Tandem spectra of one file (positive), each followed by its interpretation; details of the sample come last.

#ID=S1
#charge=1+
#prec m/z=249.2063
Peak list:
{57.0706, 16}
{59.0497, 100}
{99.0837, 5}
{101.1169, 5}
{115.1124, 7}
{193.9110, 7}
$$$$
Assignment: C13H29O4+; most likely C13H28O4 as [M+H]+. No structure assigned. Class: Organooxygen compounds. Estimated probability 0.98. RT 4.0 min.
Peak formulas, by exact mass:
  m/z 57.0706 C4H9+ (loss of C9H20O4)
  m/z 59.0497 C3H7O+ (loss of C10H22O3)
  m/z 115.1124 C7H15O+ (loss of C6H14O3)
Structure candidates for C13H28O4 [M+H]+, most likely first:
  Tri(propylene glycol) butyl ether, CCCCOCC(C)OCC(C)OCC(C)O: 0.11
  2-[2-(2-butoxypropoxy)propoxy]propan-1-ol, CCCCOC(C)COC(C)COC(C)CO: 0.04
  3-[3-(3-butoxypropoxy)propoxy]propan-1-ol, CCCCOCCCOCCCOCCCO: 0.03
  something else: 0.82

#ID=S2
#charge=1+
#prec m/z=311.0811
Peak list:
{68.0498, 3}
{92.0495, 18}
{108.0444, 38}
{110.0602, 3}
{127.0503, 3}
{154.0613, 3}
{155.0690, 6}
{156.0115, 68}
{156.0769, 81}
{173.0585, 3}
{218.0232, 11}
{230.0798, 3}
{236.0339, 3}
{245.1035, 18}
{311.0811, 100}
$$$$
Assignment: Level 2: Sulfadimethoxine | C12H14N4O4S | [M+H]+ | COc1cc(NS(=O)(=O)c2ccc(N)cc2)nc(OC)n1 Ambiguous: Sulfadoxine (COc1ncnc(NS(=O)(=O)c2ccc(N)cc2)c1OC) fits too. Compound class: Benzenoids > Benzene and substituted derivatives. RT 3.3 min.
Peak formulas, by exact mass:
  m/z 92.0495 C6H6N+
  m/z 108.0444 C6H6NO+
  m/z 110.0602 C6H8NO+
  m/z 127.0503 C5H7N2O2+ (loss of C7H8N2O2S)
  m/z 154.0613 C6H8N3O2+ (loss of C6H7NO2S)
  m/z 156.0115 C6H6NO2S+ (loss of C6H9N3O2)
  m/z 156.0769 C6H10N3O2+ (loss of C6H5NO2S)
  m/z 218.0232 C6H8N3O4S+ (loss of C6H7N)
  m/z 245.1035 C12H13N4O2+ (loss of H2O2S)
  m/z 311.0811 C12H15N4O4S+ (precursor)

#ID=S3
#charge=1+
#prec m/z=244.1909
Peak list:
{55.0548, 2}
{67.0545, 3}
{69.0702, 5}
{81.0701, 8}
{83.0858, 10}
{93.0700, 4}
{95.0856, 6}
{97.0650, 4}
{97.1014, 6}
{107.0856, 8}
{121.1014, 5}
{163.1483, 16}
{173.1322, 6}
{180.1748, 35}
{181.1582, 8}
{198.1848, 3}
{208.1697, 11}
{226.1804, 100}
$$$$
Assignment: C13H26NO3+; most likely C13H25NO3 as [M+H]+. No structure assigned. Class: Fatty Acyls. Estimated probability 0.99. RT 3.8 min.
Peak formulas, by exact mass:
  m/z 69.0702 C5H9+ (loss of C8H17NO3)
  m/z 81.0701 C6H9+ (loss of C7H17NO3)
  m/z 83.0858 C6H11+ (loss of C7H15NO3)
  m/z 95.0856 C7H11+ (loss of C6H15NO3)
  m/z 97.1014 C7H13+ (loss of C6H13NO3)
  m/z 107.0856 C8H11+ (loss of C5H15NO3)
  m/z 121.1014 C9H13+ (loss of C4H13NO3)
  m/z 163.1483 C12H19+ (loss of CH7NO3)
  m/z 173.1322 C13H17+ (loss of H9NO3)
  m/z 180.1748 C12H22N+ (loss of CH2O2 + H2O)
  m/z 181.1582 C12H21O+ (loss of CH5NO2)
  m/z 208.1697 C13H22NO+ (loss of 2 H2O)
  m/z 226.1804 C13H24NO2+ (loss of H2O)
Structure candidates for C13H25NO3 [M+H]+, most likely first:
  13-amino-13-oxotridecanoic acid, NC(=O)CCCCCCCCCCCC(=O)O (in silico): 0.21
  something else: 0.79

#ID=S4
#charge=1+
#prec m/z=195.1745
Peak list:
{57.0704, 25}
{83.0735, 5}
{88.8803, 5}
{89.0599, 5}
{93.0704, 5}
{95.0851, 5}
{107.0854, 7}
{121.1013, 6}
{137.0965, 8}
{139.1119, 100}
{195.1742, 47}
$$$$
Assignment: Ion formula C13H23O+; adduct and structure open. Estimated probability 1.00. RT 5.2 min.
Peak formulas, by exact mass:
  m/z 57.0704 C4H9+ (loss of C9H14O)
  m/z 93.0704 C7H9+ (loss of C6H14O)
  m/z 95.0851 C7H11+ (loss of C6H12O)
  m/z 107.0854 C8H11+ (loss of C5H12O)
  m/z 121.1013 C9H13+ (loss of C4H10O)
  m/z 137.0965 C9H13O+ (loss of C4H10)
  m/z 139.1119 C9H15O+ (loss of C4H8)
  m/z 195.1742 C13H23O+ (precursor)

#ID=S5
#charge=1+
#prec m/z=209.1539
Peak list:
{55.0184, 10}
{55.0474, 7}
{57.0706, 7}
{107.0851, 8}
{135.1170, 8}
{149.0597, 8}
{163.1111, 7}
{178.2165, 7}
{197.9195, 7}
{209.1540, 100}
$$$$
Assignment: Ion formula C13H21O2+; adduct and structure open. Estimated probability 0.94. RT 4.5 min.
Peak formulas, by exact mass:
  m/z 55.0184 C3H3O+ (loss of C10H18O)
  m/z 57.0706 C4H9+ (loss of C9H12O2)
  m/z 107.0851 C8H11+ (loss of C5H10O2)
  m/z 135.1170 C10H15+ (loss of C3H6O2)
  m/z 163.1111 C11H15O+ (loss of C2H6O)
  m/z 209.1540 C13H21O2+ (precursor)
Structure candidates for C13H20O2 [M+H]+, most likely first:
  Carvyl propionate, C=C(C)C1CC=C(C)C(OC(=O)CC)C1: 0.22
  ethyl 2,4,6-trimethylocta-2,4,6-trienoate, CC=C(C)C=C(C)C=C(C)C(=O)OCC: 0.07
  ethyl 2-(3,3-dimethyl-2-bicyclo[2.2.1]heptanylidene)acetate, CCOC(=O)C=C1C2CCC(C2)C1(C)C: 0.03
  something else: 0.68

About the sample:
Acquired on: Q Exactive
Run details: run type: blank
Study: Pharm vs Control Skin study
